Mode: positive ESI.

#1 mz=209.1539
55.0554, 34 C4H7+ (loss of C9H14O2); 83.0498, 100 C5H7O+ (loss of C8H14O); 83.0861, 38 C6H11+ (loss of C7H10O2); 91.0550, 22 C7H7+ (loss of C6H14O2); 95.0500, 38 C6H7O+ (loss of C7H14O); 95.0851, 19 C7H11+ (loss of C6H10O2); 105.0716, 26 C8H9+ (loss of C5H12O2); 107.0864, 32 C8H11+ (loss of C5H10O2); 109.0657, 46 C7H9O+ (loss of C6H12O); 109.1022, 35 C8H13+ (loss of C5H8O2); 133.1023, 21 C10H13+ (loss of C3H8O2); 151.1127, 36 C10H15O+ (loss of C3H6O); 167.1435, 63 C11H19O+ (loss of C2H2O); 209.1536, 60 C13H21O2+ precursor
Best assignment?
Ion formula C13H21O2+; adduct and structure open. (p = 1.00).

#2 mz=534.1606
117.0352, 12 C8H5O+; 135.0448, 19 C8H7O2+; 137.0592, 3; 145.0272, 16; 163.0399, 100 C9H7O3+; 164.0422, 18; 164.0715, 61 C9H10NO2+; 165.0491, 3; 165.0743, 9; 187.9579, 3; 210.0757, 33; 211.0795, 6; 216.9667, 5; 307.0790, 4
Annotation?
Ion formula C25H28NO12+; adduct and structure open. Likely class: Organooxygen compounds. (p = 1.00).

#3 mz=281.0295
118.0871, 7; 127.0401, 74; 135.0444, 7 C8H7O2+ (loss of C4H2O6); 145.0293, 11 C9H5O2+ (loss of C3H4O6); 163.0398, 100 C9H7O3+ (loss of C3H2O5); 164.0434, 10; 179.0350, 8 C9H7O4+ (loss of C3H2O4); 181.0501, 7 C9H9O4+ (loss of C3O4); 224.1283, 8; 234.1494, 8; 237.0402, 8 C11H9O6+ (loss of CO2); 257.9847, 6; 279.0936, 13; 281.0293, 16 C12H9O8+ precursor
Best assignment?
Ion formula C12H9O8+; adduct and structure open. (p = 0.92).

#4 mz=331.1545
96.9620, 23; 118.0872, 18; 130.9677, 32; 158.9629, 18; 163.0401, 21 C9H7O3+ (loss of C10H16O2); 177.0556, 60 C10H9O3+ (loss of C9H14O2); 189.0916, 28 C12H13O2+ (loss of C7H10O3); 207.1024, 18 C12H15O3+ (loss of C7H8O2); 208.1100, 30 C12H16O3+•; 224.1289, 23; 279.0944, 35; 287.1289, 31 C17H19O4+ (loss of C2H4O); 313.1442, 59 C19H21O4+ (loss of H2O); 331.1547, 100 C19H23O5+ precursor
Annotation?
Ion formula C19H23O5+; adduct and structure open. (p = 0.95).

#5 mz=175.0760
89.0389, 33 C7H5+ (loss of C4H6O2); 115.0550, 100 C9H7+ (loss of C2H4O2); 116.0587, 18; 117.0333, 23 C8H5O+ (loss of C3H6O); 117.0698, 14 C9H9+ (loss of C2H2O2); 131.0500, 19 C9H7O+ (loss of C2H4O); 132.0573, 19 C9H8O+•; 143.0485, 10; 144.0578, 20 C10H8O+•; 145.0293, 20 C9H5O2+ (loss of C2H6); 149.0606, 10 C9H9O2+ (loss of C2H2); 160.0524, 72 C10H8O2+•; 161.0569, 11; 175.0765, 45 C11H11O2+ precursor
Identity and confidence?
Ion formula C11H11O2+; adduct and structure open. (p = 1.00).

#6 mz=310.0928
77.0383, 6 C6H5+; 84.0465, 4; 89.0394, 38 C7H5+; 105.0341, 4 C7H5O+; 107.0513, 6; 117.0339, 44 C8H5O+ (loss of C6H11NO6); 118.0385, 4; 133.0302, 6 C8H5O2+ (loss of C6H11NO5); 135.0452, 44 C8H7O2+ (loss of C6H9NO5); 136.0488, 6; 145.0289, 30 C9H5O2+ (loss of C5H11NO5); 163.0394, 100 C9H7O3+ (loss of C5H9NO4); 164.0434, 9; 310.0923, 4 C14H16NO7+ precursor
Identity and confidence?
Ion formula C14H16NO7+; adduct and structure open. (p = 1.00).

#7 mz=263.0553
115.0545, 100 C9H7+ (loss of C4H4O6); 119.0529, 24; 143.0502, 72 C10H7O+ (loss of C3H4O5); 144.0557, 17; 147.0436, 13; 149.0620, 17; 159.0492, 17; 160.0520, 16 C10H8O2+•; 161.0598, 43 C10H9O2+ (loss of C3H2O4); 171.0450, 68 C11H7O2+ (loss of C2H4O4); 187.0446, 28; 189.0538, 54; 191.0552, 13; 199.0364, 60
Which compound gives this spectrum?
C13H11O6+; most likely C13H10O6 as [M+H]+. No structure assigned. (p = 0.98).

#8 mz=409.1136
89.0403, 9; 117.0355, 12; 131.0511, 8 C9H7O+; 135.0444, 23 C8H7O2+; 145.0294, 26 C9H5O2+; 163.0396, 100 C9H7O3+; 164.0438, 10; 187.0410, 10 C11H7O3+; 205.0491, 18; 217.0492, 7 C12H9O4+ (loss of C7H12O6); 247.0609, 13 C13H11O5+ (loss of C6H10O5); 259.0599, 31 C14H11O5+ (loss of C5H10O5); 289.0714, 17 C15H13O6+ (loss of C4H8O4); 313.0697, 7
Annotation?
C19H21O10+; most likely C19H20O10 as [M+H]+. No structure assigned. (p = 0.95).
Candidates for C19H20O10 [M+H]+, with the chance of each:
O=c1oc(C=Cc2ccc(O)c(O)c2)cc(O)c1C1OC(CO)C(O)C(O)C1O (in silico): 0.18
not listed: 0.82

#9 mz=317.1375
91.0543, 25 C7H7+; 129.0711, 30 C10H9+ (loss of C8H12O5); 137.0597, 100 C8H9O2+ (loss of C10H12O3); 147.0456, 22 C9H7O2+ (loss of C9H14O3); 149.0582, 20; 151.0730, 26; 152.0631, 21 C12H8+•; 165.0698, 52 C13H9+ (loss of C5H12O5); 167.0856, 19 C13H11+ (loss of C5H10O5); 175.0758, 26 C11H11O2+ (loss of C7H10O3); 211.0752, 22 C14H11O2+ (loss of C4H10O3); 239.0676, 20; 253.0880, 20 C16H13O3+ (loss of C2H8O2); 271.0985, 28 C16H15O4+ (loss of C2H6O)
Identity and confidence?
Ion formula C18H21O5+; adduct and structure open. (p = 1.00).

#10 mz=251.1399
77.0382, 4; 79.0556, 7 C6H7+ (loss of C7H12N2O3); 84.0449, 35 C4H6NO+ (loss of C9H13NO2); 103.0542, 7 C8H7+ (loss of C5H12N2O3); 105.0710, 100 C8H9+ (loss of C5H10N2O3); 106.0739, 7; 122.0972, 11 C8H12N+ (loss of C5H7NO3); 205.1383, 2; 234.1141, 16 C13H16NO3+ (loss of NH3)
Annotation?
C13H19N2O3+; most likely C13H18N2O3 as [M+H]+. No structure assigned. Likely class: Carboxylic acids and derivatives. (p = 0.96).
Candidates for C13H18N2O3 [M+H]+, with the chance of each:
2-amino-5-oxo-5-(2-phenylethylamino)pentanoic acid, NC(CCC(=O)NCCc1ccccc1)C(=O)O (in silico): 0.23
not listed: 0.77

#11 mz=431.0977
118.0872, 10; 130.9671, 9; 163.0397, 46 C9H7O3+; 224.1284, 12; 279.0938, 17; 295.0816, 31 C14H15O7+ (loss of C7H4O3); 299.0549, 18 C16H11O6+ (loss of C5H8O4); 329.0662, 65 C17H13O7+ (loss of C4H6O3); 330.0692, 13; 353.0654, 22 C19H13O7+ (loss of C2H6O3); 383.0764, 18 C20H15O8+ (loss of CH4O2); 395.0763, 12 C21H15O8+ (loss of 2 H2O); 413.0867, 24 C21H17O9+ (loss of H2O); 431.0977, 100 C21H19O10+ precursor
Identity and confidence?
Ion formula C21H19O10+; adduct and structure open. (p = 0.99).

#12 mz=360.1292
85.0301, 10; 89.0385, 9 C7H5+; 97.0287, 3; 117.0341, 15 C8H5O+; 118.0385, 2; 127.0416, 3; 135.0444, 20 C8H7O2+; 137.0599, 3; 145.0287, 22 C9H5O2+; 145.0509, 3; 163.0394, 100 C9H7O3+ (loss of C6H15NO6); 164.0427, 11; 181.0499, 15 C9H9O4+ (loss of C6H13NO5); 187.9574, 3
Which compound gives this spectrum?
[M+NH4]+ of C15H18O9: Glucocaffeic acid, O=C(O)C=Cc1ccc(OC2OC(CO)C(O)C(O)C2O)c(O)c1, or an isomer much like it. Likely class: Organooxygen compounds. (p = 0.90).
Candidates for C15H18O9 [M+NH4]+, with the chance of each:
Glucocaffeic acid, O=C(O)C=Cc1ccc(OC2OC(CO)C(O)C(O)C2O)c(O)c1: 0.22
Caffeic acid 3-glucoside, O=C(O)C=Cc1ccc(O)c(OC2OC(CO)C(O)C(O)C2O)c1: 0.21
Caffeic acid hexoside, O=C(C=Cc1ccc(O)c(O)c1)OC1OC(CO)C(O)C(O)C1O: 0.11
not listed: 0.46

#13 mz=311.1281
137.0605, 100 C8H9O2+ (loss of C11H10O2); 151.0777, 24; 165.0702, 33 C13H9+ (loss of C6H10O4); 189.0711, 66 C15H9+ (loss of C4H10O4); 190.0782, 82 C15H10+•; 191.0847, 90; 207.0796, 31; 218.0762, 24; 219.0804, 80 C16H11O+ (loss of C3H8O3); 236.0846, 26 C16H12O2+•; 247.0757, 38 C17H11O2+ (loss of C2H8O2); 251.1063, 75 C17H15O2+ (loss of C2H4O2); 279.1034, 22 C18H15O3+ (loss of CH4O); 311.1302, 25 C19H19O4+ precursor
Which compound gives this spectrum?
Ion formula C19H19O4+; adduct and structure open. (p = 0.98).

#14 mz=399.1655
77.0410, 4; 81.0350, 5 C5H5O+; 85.0297, 12 C4H5O2+; 97.0298, 3; 102.0487, 6; 103.0551, 42 C8H7+; 104.0577, 3; 130.0417, 5; 131.0500, 100 C9H7O+; 132.0544, 10; 148.0522, 17 C9H8O2+•; 163.0408, 6 C9H7O3+; 163.0755, 15 C10H11O2+; 237.1103, 4
What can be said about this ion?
Ion formula C19H27O9+; adduct and structure open. (p = 1.00).

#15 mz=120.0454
65.0398, 38 C5H5+ (loss of C2HNO); 79.0511, 2; 92.0504, 100 C6H6N+ (loss of CO); 93.0530, 7; 120.0459, 84 C7H6NO+ precursor
Annotation?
[M+H-H2O]+ of C7H7NO2: 2-Aminobenzoic acid, Nc1ccccc1C(=O)O. (p = 0.95).
Candidates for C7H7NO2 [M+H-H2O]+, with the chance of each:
2-Aminobenzoic acid, Nc1ccccc1C(=O)O: 0.95
not listed: 0.05

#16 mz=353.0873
77.0396, 12 C6H5+; 83.0503, 23 C5H7O+; 89.0393, 31 C7H5+; 105.0343, 14 C7H5O+; 107.0499, 17 C7H7O+; 111.0442, 23 C6H7O2+; 117.0349, 37 C8H5O+; 123.0450, 35 C7H7O2+; 133.0298, 39 C8H5O2+; 135.0453, 41 C8H7O2+; 145.0297, 33 C9H5O2+; 151.0403, 12 C8H7O3+; 163.0398, 100 C9H7O3+ (loss of C7H10O6); 179.0342, 43 C9H7O4+ (loss of C7H10O5)
Which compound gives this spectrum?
Ion formula C16H17O9+; adduct and structure open. Likely class: Organooxygen compounds. (p = 0.99).

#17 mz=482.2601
73.0304, 5; 73.0673, 5; 81.0716, 17; 85.0287, 17 C4H5O2+; 93.0684, 9; 97.0286, 12 C5H5O2+; 107.0887, 12; 115.0385, 9 C5H7O3+; 133.0520, 8; 135.1169, 22 C10H15+; 145.0485, 5; 153.1285, 100 C10H17O+; 154.1320, 11; 163.0401, 5 C9H7O3+
Identity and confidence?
C21H40NO11+; most likely C21H36O11 as [M+NH4]+. No structure assigned. (p = 0.95).
Candidates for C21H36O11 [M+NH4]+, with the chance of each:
C=CC1(C)CCC(C(C)(C)OC2OC(COC3OCC(O)(CO)C3O)C(O)C(O)C2O)O1: 0.13
CC1(C)C2CCC(O)(COC3OC(COC4OCC(O)(CO)C4O)C(O)C(O)C3O)C1C2: 0.04
CC1(C)OC2(C)CCC1CC2OC1OC(COC2OCC(O)(CO)C2O)C(O)C(O)C1O: 0.04
Linalool oxide D 3-[apiosyl-(1->6)-glucoside], C=CC1(C)CCC(OC2OC(COC3OCC(O)(CO)C3O)C(O)C(O)C2O)C(C)(C)O1: 0.04
not listed: 0.75

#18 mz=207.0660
96.9619, 15; 113.9645, 10; 118.0872, 11; 130.9676, 17; 145.0290, 18 C9H5O2+ (loss of C2H6O2); 147.0447, 9 C9H7O2+ (loss of C2H4O2); 158.9626, 11; 163.0397, 26 C9H7O3+ (loss of C2H4O); 175.0405, 9 C10H7O3+ (loss of CH4O); 177.0556, 100 C10H9O3+ (loss of CH2O); 178.0585, 11; 179.0347, 10 C9H7O4+ (loss of C2H4); 195.0662, 17; 207.0661, 44 C11H11O4+ precursor
What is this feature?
Ion formula C11H11O4+; adduct and structure open. (p = 0.97).
Candidates, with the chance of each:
COc1cc(C=CC(=O)OCO)ccc1O as [M+H-H2O]+ (in silico): 0.05
methyl (E)-3-(1,3-benzodioxol-5-yl)prop-2-enoate, COC(=O)C=Cc1ccc2c(c1)OCO2 as [M+H]+: 0.05
not listed: 0.90

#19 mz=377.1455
69.0340, 7 C4H5O+; 99.0446, 6 C5H7O2+; 130.0676, 7; 145.0764, 15 C9H9N2+; 170.0715, 18 C10H8N3+; 172.0880, 87 C10H10N3+; 173.0923, 12; 198.0673, 67 C11H8N3O+ (loss of C6H13NO5); 199.0673, 13; 200.0831, 15 C11H10N3O+ (loss of C6H11NO5); 232.9535, 7; 243.0882, 100; 244.0890, 24; 377.1471, 40 C17H21N4O6+ precursor
Annotation?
Tentative: Riboflavin (C17H20N4O6, [M+H]+), Cc1cc2nc3c(O)nc(=O)nc-3n(CC(O)C(O)C(O)CO)c2cc1C, or a close isomer. Belongs to Organoheterocyclic compounds / Pteridines and derivatives.

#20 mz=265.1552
55.0549, 8; 72.0814, 100 C4H10N+ (loss of C10H11NO3); 79.0540, 2; 84.0839, 2; 91.0533, 2; 93.0690, 4; 103.0582, 6; 120.0807, 34 C8H10N+ (loss of C6H11NO3); 121.0861, 11; 131.0530, 4; 136.0620, 5; 156.0901, 3; 166.0862, 10 C9H12NO2+ (loss of C5H9NO)
Identity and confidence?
Level 3: C14H20N2O3 | [M+H]+ | Valylphenylalanine or isomer | c1ccc(CC(NC(=O)C(N)C(C)C)C(=O)O)cc1. (Organic acids and derivatives > Carboxylic acids and derivatives).

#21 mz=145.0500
127.0403, 100 C6H7O3+ (loss of H2O); 127.0937, 7; 127.1670, 3; 128.0431, 8; 145.0498, 3 C6H9O4+ precursor
What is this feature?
Ion formula C6H9O4+; adduct and structure open. Possibly formed in the source. (p = 0.96).

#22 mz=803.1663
69.0344, 2; 89.0396, 3; 117.0341, 3; 127.0400, 5 C6H7O3+; 135.0448, 5 C8H7O2+; 145.0290, 6 C9H5O2+; 163.0402, 100 C9H7O3+; 163.1012, 5; 164.0434, 10; 303.0506, 20 C15H11O7+; 304.0542, 4; 307.0820, 5 C15H15O7+; 325.0923, 12 C15H17O8+; 326.0957, 3
What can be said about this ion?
Ion formula C36H35O21+; adduct and structure open. Likely class: Flavonoids. (p = 0.99).

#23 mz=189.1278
91.0556, 20 C7H7+ (loss of C6H10O); 105.0706, 54 C8H9+ (loss of C5H8O); 115.0558, 19 C9H7+ (loss of C4H10O); 117.0699, 21 C9H9+ (loss of C4H8O); 119.0872, 39 C9H11+ (loss of C4H6O); 129.0710, 20 C10H9+ (loss of C3H8O); 131.0881, 37; 133.1005, 27; 141.0723, 56; 143.0838, 21; 145.1018, 23 C11H13+ (loss of C2H4O); 156.0943, 100 C12H12+•; 171.1171, 57 C13H15+ (loss of H2O); 189.1278, 59 C13H17O+ precursor
Annotation?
Ion formula C13H17O+; adduct and structure open. (p = 1.00).

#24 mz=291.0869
65.0387, 5; 77.0395, 5; 91.0542, 9; 111.0459, 8; 115.0552, 5 C9H7+ (loss of C6H8O6); 119.0502, 15 C8H7O+ (loss of C7H8O5); 123.0450, 90 C7H7O2+ (loss of C8H8O4); 124.0487, 11; 139.0400, 100 C7H7O3+ (loss of C8H8O3); 140.0438, 7; 147.0442, 29 C9H7O2+ (loss of C6H8O4); 161.0605, 14 C10H9O2+ (loss of C5H6O4); 165.0549, 7 C9H9O3+ (loss of C6H6O3); 207.0659, 7 C11H11O4+ (loss of C4H4O2)
Best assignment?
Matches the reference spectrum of epicatechin. Formula C15H14O6, ion [M+H]+, structure Oc1cc(O)c2c(c1)OC(c1ccc(O)c(O)c1)C(O)C2. Alternative with the same formula: 3`,4,4`,5,7-Pentahydroxyflavan (Oc1cc(O)c2c(c1)OC(c1ccc(O)c(O)c1)CC2O). (Phenylpropanoids and polyketides / Flavonoids).

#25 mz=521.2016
103.0550, 40 C8H7+; 104.0579, 6; 105.0702, 4 C8H9+; 115.0547, 2; 131.0502, 100 C9H7O+; 132.0533, 9; 133.0650, 5 C9H9O+; 137.0596, 5 C8H9O2+; 161.0597, 9 C10H9O2+; 163.0757, 19 C10H11O2+; 164.0782, 3
Which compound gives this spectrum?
Ion formula C26H33O11+; adduct and structure open. (p = 1.00).

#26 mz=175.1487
69.0733, 8; 79.0553, 9 C6H7+ (loss of C7H12); 91.0553, 29 C7H7+ (loss of C6H12); 103.0560, 8; 105.0722, 33; 107.0850, 7 C8H11+ (loss of C5H8); 117.0710, 11 C9H9+ (loss of C4H10); 119.0867, 36 C9H11+ (loss of C4H8); 131.0880, 9; 133.1018, 100 C10H13+ (loss of C3H6); 134.1028, 9; 145.1033, 10; 147.1185, 10 C11H15+ (loss of C2H4); 175.1485, 45 C13H19+ precursor
Which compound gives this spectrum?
Ion formula C13H19+; adduct and structure open. (p = 0.99).

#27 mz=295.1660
86.0980, 5 C5H12N+; 91.0548, 45 C7H7+; 92.0595, 5; 107.0507, 6; 118.0654, 3; 119.0503, 25 C8H7O+ (loss of C7H16N2O3); 120.0536, 3; 120.0820, 3; 136.0763, 100 C8H10NO+ (loss of C7H13NO3); 137.0796, 8
Best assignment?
Tentative: H-Tyr-Leu-OH (C15H22N2O4, [M+H]+), CC(C)CC(NC(=O)C(N)Cc1ccc(O)cc1)C(=O)O, or a close isomer. Ambiguous: H-Tyr-Ile-OH (CCC(C)C(NC(=O)C(N)Cc1ccc(O)cc1)C(=O)O) fits too. Compound class: Organic acids and derivatives > Carboxylic acids and derivatives.

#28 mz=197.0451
130.9671, 4; 133.0291, 8 C8H5O2+ (loss of CH2O2 + H2O); 135.0449, 8 C8H7O2+ (loss of CH2O3); 139.0397, 12 C7H7O3+ (loss of C2H2O2); 147.0448, 23; 151.0396, 8 C8H7O3+ (loss of CH2O2); 161.0238, 5 C9H5O3+ (loss of 2 H2O); 163.0399, 18; 179.0346, 100 C9H7O4+ (loss of H2O); 179.0990, 5; 180.0408, 25; 181.0489, 13; 190.0503, 14; 197.0451, 5 C9H9O5+ precursor
Best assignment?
Ion formula C9H9O5+; adduct and structure open. (p = 0.99).

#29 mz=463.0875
135.0449, 4; 153.0193, 13 C7H5O4+; 287.0562, 100 C15H11O6+ (loss of C6H8O6); 287.1371, 6; 288.0591, 20; 289.0614, 4; 303.0503, 12 C15H11O7+ (loss of C6H8O5)
Annotation?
Ion formula C21H19O12+; adduct and structure open. Likely class: Flavonoids. (p = 0.99).
Candidates, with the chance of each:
O=C(O)C1OC(Oc2cc3c(O)cc(O)cc3[o+]c2-c2ccc(O)c(O)c2)C(O)C(O)C1O as [M]+: 0.10
O=C(O)C1OC(Oc2cc(O)c3cc(O)c(-c4ccc(O)c(O)c4)[o+]c3c2)C(O)C(O)C1O as [M]+: 0.05
Luteolin 7-glucuronide, O=C(O)C1OC(Oc2cc(O)c3c(=O)cc(-c4ccc(O)c(O)c4)oc3c2)C(O)C(O)C1O as [M+H]+: 0.04
not listed: 0.81

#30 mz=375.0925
81.0341, 3; 85.0293, 3; 87.0090, 2; 109.0293, 4; 127.0399, 100 C6H7O3+; 127.0935, 3; 128.0433, 8; 375.0921, 2 C15H19O11+ precursor
What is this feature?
C15H19O11+; most likely C15H18O11 as [M+H]+. No structure assigned. (p = 0.99).
Candidates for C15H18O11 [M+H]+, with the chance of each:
Cc1occc(=O)c1OC1OC(COC(=O)CC(=O)O)C(O)C(O)C1O (in silico): 0.20
not listed: 0.80
